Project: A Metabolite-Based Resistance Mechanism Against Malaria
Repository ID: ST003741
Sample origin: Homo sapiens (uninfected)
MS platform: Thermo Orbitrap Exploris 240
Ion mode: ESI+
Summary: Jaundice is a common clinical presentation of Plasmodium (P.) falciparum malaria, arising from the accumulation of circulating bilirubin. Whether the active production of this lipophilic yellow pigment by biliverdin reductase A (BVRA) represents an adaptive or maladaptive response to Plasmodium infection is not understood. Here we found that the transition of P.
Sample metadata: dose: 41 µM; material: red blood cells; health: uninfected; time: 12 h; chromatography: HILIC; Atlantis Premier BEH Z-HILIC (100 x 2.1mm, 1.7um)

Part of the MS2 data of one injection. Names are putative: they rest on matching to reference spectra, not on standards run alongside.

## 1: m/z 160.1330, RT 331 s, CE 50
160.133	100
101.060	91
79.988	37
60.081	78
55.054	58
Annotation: Ion formula C8H18NO2+; adduct and structure open.
Peak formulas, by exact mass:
- 160.133: C8H18NO2+ precursor
- 101.060: C5H9O2+
- 60.081: C3H10N+
- 55.054: C4H7+

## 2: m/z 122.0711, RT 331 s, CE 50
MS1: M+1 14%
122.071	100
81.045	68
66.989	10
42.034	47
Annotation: Ion formula C6H8N3+; adduct and structure open.
Peak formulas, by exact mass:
- 122.071: C6H8N3+ precursor
- 81.045: C4H5N2+
- 42.034: C2H4N+

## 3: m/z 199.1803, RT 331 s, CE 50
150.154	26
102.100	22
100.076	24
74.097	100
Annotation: Likely formula C11H22N2O ([M+H]+, ion C11H23N2O+). Class: Organic carbonic acids and derivatives.
Peak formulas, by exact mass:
- 100.076: C5H10NO+
- 74.097: C4H12N+
Candidates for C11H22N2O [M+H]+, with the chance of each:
- 3-cyclohexyl-1,1-diethylurea, CCN(CC)C(=O)NC1CCCCC1 0.37
- not listed 0.63

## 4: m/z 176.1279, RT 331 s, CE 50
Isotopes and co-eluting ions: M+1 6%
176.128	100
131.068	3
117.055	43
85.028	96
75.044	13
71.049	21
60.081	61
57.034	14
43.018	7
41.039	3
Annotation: Ion formula C8H18NO3+; adduct and structure open.
Peak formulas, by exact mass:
- 176.128: C8H18NO3+ precursor
- 117.055: C5H9O3+
- 85.028: C4H5O2+
- 75.044: C3H7O2+
- 71.049: C4H7O+
- 60.081: C3H10N+
- 57.034: C3H5O+
- 43.018: C2H3O+

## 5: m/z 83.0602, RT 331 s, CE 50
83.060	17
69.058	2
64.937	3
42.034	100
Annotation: Ion formula C4H7N2+; adduct and structure open.
Peak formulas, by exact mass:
- 83.060: C4H7N2+ precursor
- 42.034: C2H4N+

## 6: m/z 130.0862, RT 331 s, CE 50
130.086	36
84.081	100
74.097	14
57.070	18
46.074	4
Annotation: Likely formula C6H11NO2 ([M+H]+, ion C6H12NO2+). Class: Carboxylic acids and derivatives.
Peak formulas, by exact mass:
- 130.086: C6H12NO2+ precursor
- 84.081: C5H10N+
- 74.097: C4H12N+
- 57.070: C4H9+

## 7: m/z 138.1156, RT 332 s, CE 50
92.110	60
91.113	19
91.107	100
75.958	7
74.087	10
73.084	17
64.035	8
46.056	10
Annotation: Unknown.

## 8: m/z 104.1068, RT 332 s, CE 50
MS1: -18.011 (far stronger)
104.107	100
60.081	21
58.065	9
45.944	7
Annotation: Ion formula C5H14NO+; adduct and structure open.
Peak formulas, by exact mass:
- 104.107: C5H14NO+ precursor
- 60.081: C3H10N+
- 58.065: C3H8N+

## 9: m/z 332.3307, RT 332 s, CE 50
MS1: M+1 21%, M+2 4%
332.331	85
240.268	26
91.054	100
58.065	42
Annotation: Ion formula C23H42N+; adduct and structure open.
Peak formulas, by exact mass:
- 332.331: C23H42N+ precursor
- 240.268: C16H34N+
- 91.054: C7H7+
- 58.065: C3H8N+

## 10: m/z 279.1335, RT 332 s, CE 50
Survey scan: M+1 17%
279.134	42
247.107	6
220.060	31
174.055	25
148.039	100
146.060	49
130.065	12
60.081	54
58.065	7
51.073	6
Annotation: Best ion formula, uncertain: C14H19N2O4+.
Peak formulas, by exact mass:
- 279.134: C14H19N2O4+ precursor
- 247.107: C13H15N2O3+
- 220.060: C11H10NO4+
- 174.055: C10H8NO2+
- 148.039: C8H6NO2+
- 146.060: C9H8NO+
- 130.065: C9H8N+
- 60.081: C3H10N+
- 58.065: C3H8N+

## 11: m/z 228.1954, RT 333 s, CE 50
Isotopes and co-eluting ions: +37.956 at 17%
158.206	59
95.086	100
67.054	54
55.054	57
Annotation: Ion formula C13H26NO2+; adduct and structure open.
Peak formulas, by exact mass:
- 95.086: C7H11+
- 67.054: C5H7+
- 55.054: C4H7+

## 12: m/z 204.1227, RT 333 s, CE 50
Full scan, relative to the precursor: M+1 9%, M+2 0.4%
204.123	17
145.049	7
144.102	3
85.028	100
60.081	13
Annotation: C9H17NO4, seen as [M+H]+. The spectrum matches Acetylcarnitine, C[N+](C)(C)CC(CC(=O)[O-])OC(C)=O (MSI level 2). Isomers are not excluded. Compound class: Fatty Acyls.
Peak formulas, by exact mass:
- 204.123: C9H18NO4+ precursor
- 145.049: C6H9O4+
- 144.102: C7H14NO2+
- 85.028: C4H5O2+ acylcarnitine marker
- 60.081: C3H10N+ protonated trimethylamine

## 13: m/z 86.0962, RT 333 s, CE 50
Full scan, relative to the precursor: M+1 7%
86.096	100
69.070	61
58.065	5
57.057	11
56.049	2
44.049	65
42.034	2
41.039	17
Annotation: Ion formula C5H12N+; adduct and structure open. Possibly formed in the source.
Peak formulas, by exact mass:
- 86.096: C5H12N+ precursor
- 69.070: C5H9+
- 58.065: C3H8N+
- 44.049: C2H6N+
- 41.039: C3H5+

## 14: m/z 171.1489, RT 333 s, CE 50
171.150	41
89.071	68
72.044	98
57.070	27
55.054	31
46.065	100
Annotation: [M+H]+ of C9H18N2O: 3-Cyclohexyl-1,1-dimethylurea, CN(C)C(=O)NC1CCCCC1. Class: Organic carbonic acids and derivatives.
Peak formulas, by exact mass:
- 171.150: C9H19N2O+ precursor
- 89.071: C3H9N2O+
- 72.044: C3H6NO+
- 57.070: C4H9+
- 55.054: C4H7+
- 46.065: C2H8N+
Candidates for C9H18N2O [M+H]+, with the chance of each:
- 3-Cyclohexyl-1,1-dimethylurea, CN(C)C(=O)NC1CCCCC1 0.91
- not listed 0.09

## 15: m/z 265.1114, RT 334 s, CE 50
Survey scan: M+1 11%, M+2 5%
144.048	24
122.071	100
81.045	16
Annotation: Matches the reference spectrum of Thiamine. Formula C12H17N4OS, ion [M]+, structure Cc1ncc(C[n+]2csc(CCO)c2C)c(=N)[nH]1.
Peak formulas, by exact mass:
- 144.048: C6H10NOS+
- 122.071: C6H8N3+ (*Cc1cnc(C)[nH]c1=N)
- 81.045: C4H5N2+

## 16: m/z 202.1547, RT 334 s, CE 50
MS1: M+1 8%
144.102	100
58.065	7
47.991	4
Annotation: Ion formula C9H20N3O2+; adduct and structure open.
Peak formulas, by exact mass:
- 144.102: C7H14NO2+
- 58.065: C3H8N+

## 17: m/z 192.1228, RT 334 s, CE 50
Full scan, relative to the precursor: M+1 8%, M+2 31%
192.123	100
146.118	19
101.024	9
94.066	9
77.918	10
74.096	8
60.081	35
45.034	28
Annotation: Ion formula C8H18NO4+; adduct and structure open.
Peak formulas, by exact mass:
- 192.123: C8H18NO4+ precursor
- 146.118: C7H16NO2+
- 101.024: C4H5O3+
- 74.096: C4H12N+
- 60.081: C3H10N+
- 45.034: C2H5O+

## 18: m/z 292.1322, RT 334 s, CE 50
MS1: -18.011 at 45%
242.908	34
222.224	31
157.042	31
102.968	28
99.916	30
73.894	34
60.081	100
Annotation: Not annotated.

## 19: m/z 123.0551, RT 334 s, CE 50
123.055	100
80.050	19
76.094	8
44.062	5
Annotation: Likely formula C6H6N2O ([M+H]+, ion C6H7N2O+).
Peak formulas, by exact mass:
- 123.055: C6H7N2O+ precursor
- 80.050: C5H6N+
Candidates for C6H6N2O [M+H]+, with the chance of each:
- Nicotinamide, NC(=O)c1cccnc1 0.43
- Isonicotinamide, NC(=O)c1ccncc1 0.11
- 4H-pyrrolo[1,2-e][1,2,5]oxadiazine, C1=NOc2cccn2C1 0.09
- not listed 0.37

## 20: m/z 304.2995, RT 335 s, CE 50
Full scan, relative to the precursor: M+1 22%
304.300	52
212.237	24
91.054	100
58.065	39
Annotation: Ion formula C21H38N+; adduct and structure open. Class: Benzene and substituted derivatives.
Peak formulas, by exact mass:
- 304.300: C21H38N+ precursor
- 212.237: C14H30N+
- 91.054: C7H7+
- 58.065: C3H8N+

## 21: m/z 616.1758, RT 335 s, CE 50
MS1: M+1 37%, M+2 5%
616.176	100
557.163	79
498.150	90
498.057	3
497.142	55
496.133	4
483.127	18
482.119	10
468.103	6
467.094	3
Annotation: Unassigned.

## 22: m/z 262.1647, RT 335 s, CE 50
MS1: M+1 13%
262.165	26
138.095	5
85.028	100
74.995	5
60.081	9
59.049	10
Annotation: [M+H]+ of CAR 5:0;O, C12H23NO5 (rule-based lipid annotation).
Peak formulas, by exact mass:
- 262.165: C12H24NO5+ precursor
- 85.028: C4H5O2+
- 60.081: C3H10N+
- 59.049: C3H7O+

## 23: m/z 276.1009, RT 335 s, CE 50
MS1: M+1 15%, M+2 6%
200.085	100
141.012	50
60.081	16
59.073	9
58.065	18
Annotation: Level 4: C10H17N3O4S | [M+H]+.
Peak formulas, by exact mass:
- 200.085: C8H14N3OS+
- 141.012: C5H5N2OS+
- 60.081: C3H10N+
- 58.065: C3H8N+

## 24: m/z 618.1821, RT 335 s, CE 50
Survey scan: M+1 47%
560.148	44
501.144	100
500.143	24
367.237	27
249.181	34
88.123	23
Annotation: No annotation.

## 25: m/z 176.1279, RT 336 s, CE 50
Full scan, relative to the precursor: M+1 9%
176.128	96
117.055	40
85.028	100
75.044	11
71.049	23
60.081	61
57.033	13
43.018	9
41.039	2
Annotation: Ion formula C8H18NO3+; adduct and structure open.
Peak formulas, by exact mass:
- 176.128: C8H18NO3+ precursor
- 117.055: C5H9O3+
- 85.028: C4H5O2+
- 75.044: C3H7O2+
- 71.049: C4H7O+
- 60.081: C3H10N+
- 57.033: C3H5O+
- 43.018: C2H3O+

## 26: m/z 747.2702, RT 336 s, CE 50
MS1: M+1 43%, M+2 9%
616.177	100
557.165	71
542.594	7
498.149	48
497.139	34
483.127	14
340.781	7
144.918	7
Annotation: No confident match or formula.

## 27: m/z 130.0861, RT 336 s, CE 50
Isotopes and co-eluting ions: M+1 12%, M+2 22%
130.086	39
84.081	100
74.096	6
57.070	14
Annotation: Likely formula C6H11NO2 ([M+H]+, ion C6H12NO2+). Class: Carboxylic acids and derivatives.
Peak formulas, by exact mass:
- 130.086: C6H12NO2+ precursor
- 84.081: C5H10N+
- 74.096: C4H12N+
- 57.070: C4H9+

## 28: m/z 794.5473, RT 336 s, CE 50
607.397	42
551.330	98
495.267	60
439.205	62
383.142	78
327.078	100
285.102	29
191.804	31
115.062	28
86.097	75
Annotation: Unknown.

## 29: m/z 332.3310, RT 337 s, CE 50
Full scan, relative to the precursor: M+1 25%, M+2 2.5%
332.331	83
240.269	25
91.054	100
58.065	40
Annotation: [M]+ of C23H42N: Benzyl-dimethyl-tetradecylammonium, CCCCCCCCCCCCCC[N+](C)(C)Cc1ccccc1, or an isomer much like it.
Peak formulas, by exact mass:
- 332.331: C23H42N+ precursor
- 240.269: C16H34N+
- 91.054: C7H7+
- 58.065: C3H8N+
Candidates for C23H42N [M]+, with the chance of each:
- Benzyl-dimethyl-tetradecylammonium, CCCCCCCCCCCCCC[N+](C)(C)Cc1ccccc1 0.97
- not listed 0.03

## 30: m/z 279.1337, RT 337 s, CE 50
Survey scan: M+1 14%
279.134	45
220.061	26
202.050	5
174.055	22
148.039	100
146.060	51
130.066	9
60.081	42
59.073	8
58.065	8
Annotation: Best ion formula, uncertain: C14H19N2O4+.
Peak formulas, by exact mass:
- 279.134: C14H19N2O4+ precursor
- 220.061: C11H10NO4+
- 202.050: C11H8NO3+
- 174.055: C10H8NO2+
- 148.039: C8H6NO2+
- 146.060: C9H8NO+
- 130.066: C9H8N+
- 60.081: C3H10N+
- 58.065: C3H8N+

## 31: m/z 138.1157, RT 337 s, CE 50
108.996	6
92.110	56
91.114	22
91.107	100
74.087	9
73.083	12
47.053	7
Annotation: No confident match or formula.

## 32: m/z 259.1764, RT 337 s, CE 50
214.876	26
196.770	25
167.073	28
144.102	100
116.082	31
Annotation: Unassigned.

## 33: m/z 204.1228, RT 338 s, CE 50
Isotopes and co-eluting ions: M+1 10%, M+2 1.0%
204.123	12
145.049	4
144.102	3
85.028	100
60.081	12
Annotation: C9H17NO4, seen as [M+H]+. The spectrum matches Acetylcarnitine, C(C(=O)[O-])C(C[N+](C)(C)C)OC(C)=O (MSI level 2). Shorthand CAR 2:0. Belongs to Fatty Acyls.
Peak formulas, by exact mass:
- 204.123: C9H18NO4+ precursor
- 145.049: C6H9O4+
- 144.102: C7H14NO2+
- 85.028: C4H5O2+ acylcarnitine marker
- 60.081: C3H10N+ protonated trimethylamine

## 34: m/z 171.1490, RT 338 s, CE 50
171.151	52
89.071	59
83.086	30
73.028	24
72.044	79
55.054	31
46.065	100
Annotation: [M+H]+ of C9H18N2O. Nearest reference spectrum 1-Cyclohexyl-3-ethylurea, CCNC(=O)NC1CCCCC1; the fit is partial, so an isomer is as likely.
Peak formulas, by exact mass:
- 171.151: C9H19N2O+ precursor
- 89.071: C3H9N2O+
- 83.086: C6H11+
- 72.044: C3H6NO+
- 55.054: C4H7+
- 46.065: C2H8N+

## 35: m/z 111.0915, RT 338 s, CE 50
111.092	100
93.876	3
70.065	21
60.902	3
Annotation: Ion formula C6H11N2+; adduct and structure open.
Peak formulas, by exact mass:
- 111.092: C6H11N2+ precursor
- 70.065: C4H8N+

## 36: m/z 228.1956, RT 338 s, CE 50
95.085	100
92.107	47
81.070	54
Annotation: Ion formula C13H26NO2+; adduct and structure open.
Peak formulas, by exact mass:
- 95.085: C7H11+
- 81.070: C6H9+

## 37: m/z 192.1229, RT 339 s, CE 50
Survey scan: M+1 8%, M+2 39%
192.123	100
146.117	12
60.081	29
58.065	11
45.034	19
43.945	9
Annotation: Ion formula C8H18NO4+; adduct and structure open.
Peak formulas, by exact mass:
- 192.123: C8H18NO4+ precursor
- 146.117: C7H16NO2+
- 60.081: C3H10N+
- 58.065: C3H8N+
- 45.034: C2H5O+

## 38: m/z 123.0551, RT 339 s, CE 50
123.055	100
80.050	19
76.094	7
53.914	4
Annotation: Likely formula C6H6N2O ([M+H]+, ion C6H7N2O+).
Peak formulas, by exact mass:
- 123.055: C6H7N2O+ precursor
- 80.050: C5H6N+
Candidates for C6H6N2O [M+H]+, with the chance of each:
- Nicotinamide, NC(=O)c1cccnc1 0.43
- Isonicotinamide, NC(=O)c1ccncc1 0.10
- 4H-pyrrolo[1,2-e][1,2,5]oxadiazine, C1=NOc2cccn2C1 0.06
- not listed 0.41
